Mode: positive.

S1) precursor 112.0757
54.0344=6
55.0184=7
55.0548=16 [C4H7+ (C2H3NO lost)]
56.0500=18 [C3H6N+ (C3H4O lost)]
59.0608=19
67.0547=18 [C5H7+ (CH3NO lost)]
68.0498=43 [C4H6N+ (C2H4O lost)]
69.0451=101
69.0703=30 [C5H9+ (HNCO lost)]
70.0291=191 [C3H4NO+ (C3H6 lost)]
70.0402=66
70.0655=273 [C4H8N+ (C2H2O lost)]
71.0325=14
71.0494=35 [C4H7O+ (C2H3N lost)]
71.0606=8
71.0688=7
71.9296=5
72.0446=6
72.9373=7
83.0605=170
83.0856=8
84.0446=60 [C4H6NO+ (C2H4 lost)]
84.0558=26
84.0639=19
84.0809=26 [C5H10N+ (CO lost)]
85.0763=6
88.0046=6
93.0448=7
94.0653=21 [C6H8N+ (H2O lost)]
95.0239=21
95.0492=16 [C6H7O+ (NH3 lost)]
96.0445=14 [C5H6NO+ (CH4 lost)]
112.0758=999 [C6H10NO+ (precursor)]
What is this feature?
Likely formula C6H9NO ([M+H]+, ion C6H10NO+). Retention 11.7 min.
Possible structures for C6H9NO [M+H]+ (probability): N-Vinyl-2-pyrrolidone, C=CN1CCCC1=O 0.08; 2-methyl-3,5-dihydro-2H-pyridin-4-one, CC1CC(=O)CC=N1 0.05; Cc1nc(C)c(C)o1 0.04; 4-[(E)-prop-1-enyl]azetidin-2-one, CC=CC1CC(=O)N1 0.03; not listed 0.80

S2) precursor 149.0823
67.0295=30 [C3H3N2+ (C4H6N2 lost)]
68.0133=5
68.0499=31 [C4H6N+ (C3H3N3 lost)]
79.0544=8
80.0495=22 [C5H6N+ (C2H3N3 lost)]
81.0448=13 [C4H5N2+ (C3H4N2 lost)]
91.0542=9
106.0649=10
107.0605=37 [C6H7N2+ (CH2N2 lost)]
108.0441=12
108.0556=89 [C5H6N3+ (C2H3N lost)]
108.0808=24
109.0397=13
109.0761=31 [C6H9N2+ (CN2 lost)]
110.0836=9
121.0760=41
122.0712=27 [C6H8N3+ (HCN lost)]
123.0551=9
123.9642=15
124.0757=34
126.0662=47
127.0500=9
132.0551=10 [C7H6N3+ (NH3 lost)]
132.0807=8
149.0821=999 [C7H9N4+ (precursor)]
Which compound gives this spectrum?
Composition C7H9N4+; not identified further. Retention 11.7 min.

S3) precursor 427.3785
57.0704=130 [C4H9+]
64.9427=57
70.0241=55
71.0858=141 [C5H11+]
81.0701=104 [C6H9+]
101.0596=77 [C5H9O2+]
121.1011=138 [C9H13+]
129.0545=62 [C6H9O3+]
135.9983=66
139.1116=378 [C9H15O+]
185.1166=101 [C10H17O3+]
203.1279=999 [C10H19O4+]
268.7707=68
357.0487=77
Best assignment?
Likely formula C26H50O4 ([M+H]+, ion C26H51O4+). Likely class: Fatty Acyls. Retention 9.7 min.
Possible structures for C26H50O4 [M+H]+ (probability): bis (2ethylhexyl) sebacate, CCCCC(CC)COC(=O)CCCCCCCCC(=O)OCC(CC)CCCC 0.30; Dioctyl sebacate, CCCCCCCCOC(=O)CCCCCCCCC(=O)OCCCCCCCC 0.15; bis(6-methylheptyl) decanedioate, CC(C)CCCCCOC(=O)CCCCCCCCC(=O)OCCCCCC(C)C 0.05; bis(2,2,4-trimethylpentyl) decanedioate, CC(C)CC(C)(C)COC(=O)CCCCCCCCC(=O)OCC(C)(C)CC(C)C 0.03; not listed 0.47

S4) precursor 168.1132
59.0609=121 [C2H7N2+ (C6H7NO lost)]
68.0496=50 [C4H6N+ (C4H8N2O lost)]
70.0653=38
83.0605=69 [C4H7N2+ (C4H7NO lost)]
84.0558=94 [C3H6N3+ (C5H8O lost)]
84.0806=61 [C5H10N+ (C3H4N2O lost)]
85.0759=46 [C4H9N2+ (C4H5NO lost)]
86.0602=328 [C4H8NO+ (C4H6N2 lost)]
97.0758=59 [C5H9N2+ (C3H5NO lost)]
102.9478=38
103.9484=65
109.0761=999 [C6H9N2+ (C2H5NO lost)]
109.1010=89
110.0602=162 [C6H8NO+ (C2H6N2 lost)]
110.0790=40
110.0966=88 [C7H12N+ (CH2N2O lost)]
117.9592=38
123.0915=75 [C7H11N2+ (CH3NO lost)]
124.0866=41 [C6H10N3+ (C2H4O lost)]
125.0710=59 [C6H9N2O+ (C2H5N lost)]
125.0818=269
125.0904=48
125.1074=92 [C7H13N2+ (HNCO lost)]
126.0659=83 [C5H8N3O+ (C3H6 lost)]
126.0770=215
126.0855=76
126.1023=185 [C6H12N3+ (C2H2O lost)]
126.1279=100
126.9643=121
127.0869=232 [C6H11N2O+ (C2H3N lost)]
127.1233=70
144.9649=139
150.0657=70
150.1028=222 [C8H12N3+ (H2O lost)]
151.0872=112 [C8H11N2O+ (NH3 lost)]
168.1126=839 [C8H14N3O+ (precursor)]
Annotation?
Likely formula C8H13N3O ([M+H]+, ion C8H14N3O+). Retention 11.8 min.

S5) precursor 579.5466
89.0959=32
139.1683=36
152.0678=33
168.0059=38
194.8038=41
213.8422=32
281.2955=319 [C18H37N2+]
282.2792=887 [C18H36NO+]
283.2822=60
295.2729=79
296.2580=201 [C18H34NO2+]
299.3059=185 [C18H39N2O+]
309.3263=51 [C20H41N2+]
310.3097=319 [C20H40NO+]
323.3064=397 [C20H39N2O+]
324.2895=999 [C20H38NO2+]
325.2917=48
341.3166=78 [C20H41N2O2+]
359.7064=44
579.5440=174 [C36H71N2O3+ (precursor)]
What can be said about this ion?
Likely formula C36H70N2O3 ([M+H]+, ion C36H71N2O3+). Likely class: Fatty Acyls. Retention 9.8 min.
Possible structures for C36H70N2O3 [M+H]+ (probability): CCCCCCCCCCCCCCCC(=O)NCCN(C(C)=O)C(=O)CCCCCCCCCCCCCCC (in silico) 0.22; not listed 0.78

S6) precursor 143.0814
55.0547=29
56.0499=60 [C3H6N+ (C3H5NO2 lost)]
58.0657=110 [C3H8N+ (C3H3NO2 lost)]
59.0608=275 [C2H7N2+ (C4H4O2 lost)]
60.0448=180 [C2H6NO+ (C4H5NO lost)]
83.0857=72
84.0443=114 [C4H6NO+ (C2H5NO lost)]
84.0809=234 [C5H10N+ (CHNO2 lost)]
85.0397=203 [C3H5N2O+ (C3H6O lost)]
85.0649=116 [C5H9O+ (CH2N2O lost)]
99.0917=68 [C5H11N2+ (CO2 lost)]
100.0950=60
100.1120=85
101.0710=999 [C4H9N2O+ (C2H2O lost)]
101.1074=611
102.0662=23
102.0913=147
102.1110=22
118.9677=34
120.9650=85
121.9667=21
125.0706=27
125.1074=23
126.0915=33
143.0815=151 [C6H11N2O2+ (precursor)]
Annotation?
Likely formula C6H10N2O2 ([M+H]+, ion C6H11N2O2+). Likely class: Carboxylic acids and derivatives. Retention 11.8 min.

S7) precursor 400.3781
57.0704=38
88.0547=23
167.0749=25
311.2943=999 [C20H39O2+ (C4H11NO lost)]
312.2974=178
361.3546=31
400.3788=232 [C24H50NO3+ (precursor)]
Identity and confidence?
Composition C24H50NO3+; not identified further. Retention 7.8 min.
Possible structures for C24H50NO3 [M]+ (probability): 2-hydroxyethyl-dimethyl-(2-octadecanoyloxyethyl)azanium, CCCCCCCCCCCCCCCCCC(=O)OCC[N+](C)(C)CCO 0.42; not listed 0.58

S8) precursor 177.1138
58.0656=48 [C3H8N+ (C6H5N3 lost)]
91.0543=36 [C7H7+ (C2H6N4 lost)]
94.0652=33 [C6H8N+ (C3H5N3 lost)]
95.0604=63 [C5H7N2+ (C4H6N2 lost)]
96.0558=15 [C4H6N3+ (C5H7N lost)]
96.0810=16 [C6H10N+ (C3H3N3 lost)]
107.0602=20 [C6H7N2+ (C3H6N2 lost)]
108.0807=23 [C7H10N+ (C2H3N3 lost)]
109.0763=55 [C6H9N2+ (C3H4N2 lost)]
110.0714=18 [C5H8N3+ (C4H5N lost)]
118.0652=30 [C8H8N+ (CH5N3 lost)]
119.0491=98
119.0603=17 [C7H7N2+ (C2H6N2 lost)]
123.0789=17
124.0868=27 [C6H10N3+ (C3H3N lost)]
133.0759=20 [C8H9N2+ (CH4N2 lost)]
134.0712=27 [C7H8N3+ (C2H5N lost)]
134.0961=15
135.0667=22 [C6H7N4+ (C3H6 lost)]
135.0916=110 [C8H11N2+ (CH2N2 lost)]
136.0869=324 [C7H10N3+ (C2H3N lost)]
137.0821=20 [C6H9N4+ (C3H4 lost)]
137.0945=87 [C7H11N3+•]
137.1068=32 [C8H13N2+ (CN2 lost)]
148.0865=20 [C8H10N3+ (CH3N lost)]
149.1070=33
150.1024=51 [C8H12N3+ (HCN lost)]
153.9801=37
154.0976=89
159.0913=36
160.0866=41 [C9H10N3+ (NH3 lost)]
160.1122=15
161.0710=17
161.0946=34 [C9H11N3+•]
161.1073=40
177.1136=999 [C9H13N4+ (precursor)]
Identity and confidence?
Composition C9H13N4+; not identified further. Retention 11.8 min.

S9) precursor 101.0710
58.0656=41 [C3H8N+ (HNCO lost)]
59.0609=755 [C2H7N2+ (C2H2O lost)]
60.0449=999 [C2H6NO+ (C2H3N lost)]
84.0447=73 [C4H6NO+ (NH3 lost)]
101.0711=112 [C4H9N2O+ (precursor)]
Annotation?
Ion formula probably C4H9N2O+. Retention 9.5 min.

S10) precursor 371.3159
54.9613=48
57.0703=61 [C4H9+ (piece *CCCC)]
59.0374=46
71.0857=221 [C5H11+]
90.9765=55
91.0570=62
101.0599=429 [C5H9O2+]
111.0441=423 [C6H7O2+]
129.0547=830 [C6H9O3+]
147.0652=999 [C6H11O4+]
149.0930=66
300.9517=61
320.0914=56
Identity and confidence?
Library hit: Di(2-ethylhexyl) adipate; C22H42O4; [M+H]+; CCCCC(CC)COC(=O)CCCCC(=O)OCC(CC)CCCC. Stereochemistry is not determined. Compound class: Lipids and lipid-like molecules > Fatty Acyls. Retention 9.0 min.

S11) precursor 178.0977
68.0499=42 [C4H6N+ (C5H6N2O lost)]
89.0598=104
94.0653=34 [C6H8N+ (C3H4N2O lost)]
95.0604=70 [C5H7N2+ (C4H5NO lost)]
96.0444=48 [C5H6NO+ (C4H6N2 lost)]
96.0557=51 [C4H6N3+ (C5H6O lost)]
102.9481=32
109.0762=78 [C6H9N2+ (C3H3NO lost)]
110.0601=33 [C6H8NO+ (C3H4N2 lost)]
110.0712=49 [C5H8N3+ (C4H4O lost)]
111.0555=33 [C5H7N2O+ (C4H5N lost)]
126.0661=29 [C5H8N3O+ (C4H4 lost)]
133.0763=43 [C8H9N2+ (CH3NO lost)]
135.0552=105 [C7H7N2O+ (C2H5N lost)]
135.0666=45
135.0917=131 [C8H11N2+ (HNCO lost)]
136.0505=107 [C6H6N3O+ (C3H6 lost)]
136.0612=34
136.0759=40 [C8H10NO+ (CH2N2 lost)]
136.0869=284 [C7H10N3+ (C2H2O lost)]
137.0457=44
137.0710=188 [C7H9N2O+ (C2H3N lost)]
137.0822=125
137.0949=30 [C7H11N3+•]
137.1071=45
138.0674=64
138.0783=66 [C7H10N2O+•]
150.0661=53 [C7H8N3O+ (C2H4 lost)]
150.1024=154 [C8H12N3+ (CO lost)]
151.0863=61 [C8H11N2O+ (HCN lost)]
151.0979=45
155.9749=94
160.0872=46 [C9H10N3+ (H2O lost)]
161.0706=85 [C9H9N2O+ (NH3 lost)]
161.1075=39
178.0974=999 [C9H12N3O+ (precursor)]
Best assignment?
Composition C9H12N3O+; not identified further. Retention 11.7 min.

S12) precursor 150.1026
53.9562=10
67.0293=16 [C3H3N2+ (C5H9N lost)]
68.0132=12
68.0498=88 [C4H6N+ (C4H6N2 lost)]
69.0450=31 [C3H5N2+ (C5H7N lost)]
87.0042=83
93.0444=26 [C5H5N2+ (C3H7N lost)]
95.0604=18 [C5H7N2+ (C3H5N lost)]
106.0654=13 [C7H8N+ (CH4N2 lost)]
107.0602=25 [C6H7N2+ (C2H5N lost)]
107.0851=17
108.0559=20 [C5H6N3+ (C3H6 lost)]
109.0761=251 [C6H9N2+ (C2H3N lost)]
110.0599=69
110.0717=32 [C5H8N3+ (C3H4 lost)]
110.0839=233
111.0795=13
113.9634=22
123.0915=57 [C7H11N2+ (HCN lost)]
127.0493=20
132.1012=25
133.0764=96 [C8H9N2+ (NH3 lost)]
134.0709=82 [C7H8N3+ (CH4 lost)]
150.1025=999 [C8H12N3+ (precursor)]
What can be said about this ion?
Composition C8H12N3+; not identified further. Retention 8.7 min.

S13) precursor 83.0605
55.0547=8
56.0500=114 [C3H6N+ (HCN lost)]
57.0452=14 [C2H5N2+ (C2H2 lost)]
83.0605=999 [C4H7N2+ (precursor)]
What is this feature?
Likely formula C4H6N2 ([M+H]+, ion C4H7N2+). Retention 11.8 min.
Possible structures for C4H6N2 [M+H]+ (probability): Fomepizole, Cc1cn[nH]c1 0.37; 1-Methylimidazole, Cn1ccnc1 0.11; 4-methylimidazole, Cc1cnc[nH]1 0.08; not listed 0.44

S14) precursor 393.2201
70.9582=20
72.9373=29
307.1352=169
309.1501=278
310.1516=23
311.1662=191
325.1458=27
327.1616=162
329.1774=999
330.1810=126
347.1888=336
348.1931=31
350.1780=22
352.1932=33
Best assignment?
Unknown. Retention 8.2 min.

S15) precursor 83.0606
55.0547=166
56.0500=378 [C3H6N+ (HCN lost)]
72.9227=30
72.9539=32
83.0605=999 [C4H7N2+ (precursor)]
What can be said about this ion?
Likely formula C4H6N2 ([M+H]+, ion C4H7N2+). Retention 9.6 min.
Possible structures for C4H6N2 [M+H]+ (probability): Fomepizole, Cc1cn[nH]c1 0.34; 4-methylimidazole, Cc1cnc[nH]1 0.07; 1-Methylimidazole, Cn1ccnc1 0.05; not listed 0.54

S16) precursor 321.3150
55.0548=245 [C4H7+]
57.0704=240 [C4H9+]
61.8943=26
67.0546=208 [C5H7+]
69.0702=611 [C5H9+]
71.0859=151 [C5H11+]
77.0588=35
79.0544=42 [C6H7+]
81.0701=521 [C6H9+]
83.0857=640 [C6H11+]
85.1012=55 [C6H13+]
90.1145=35
93.0699=41 [C7H9+]
95.0856=511 [C7H11+]
97.1012=551 [C7H13+]
109.1014=340 [C8H13+]
111.0802=37 [C7H11O+]
111.1168=220 [C8H15+]
121.1010=167 [C9H13+]
123.1169=135 [C9H15+ (C13H26O lost)]
125.1324=67 [C9H17+ (C13H24O lost)]
135.1169=228 [C10H15+ (C12H26O lost)]
137.1320=48 [C10H17+ (C12H24O lost)]
149.1323=66 [C11H17+ (C11H24O lost)]
163.1486=54 [C12H19+ (C10H22O lost)]
177.1631=40 [C13H21+ (C9H20O lost)]
191.1821=35
238.8566=34
303.3041=284 [C22H39+ (H2O lost)]
321.3151=999 [C22H41O+ (precursor)]
Which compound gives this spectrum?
Composition C22H41O+; not identified further. Likely class: Fatty Acyls. Retention 9.1 min.

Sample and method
Acquired on: Q Exactive
Material: Sigma chemical standard mixture
Run type: standard
Method: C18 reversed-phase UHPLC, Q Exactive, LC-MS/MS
Dataset: ONR - Primary - Standards
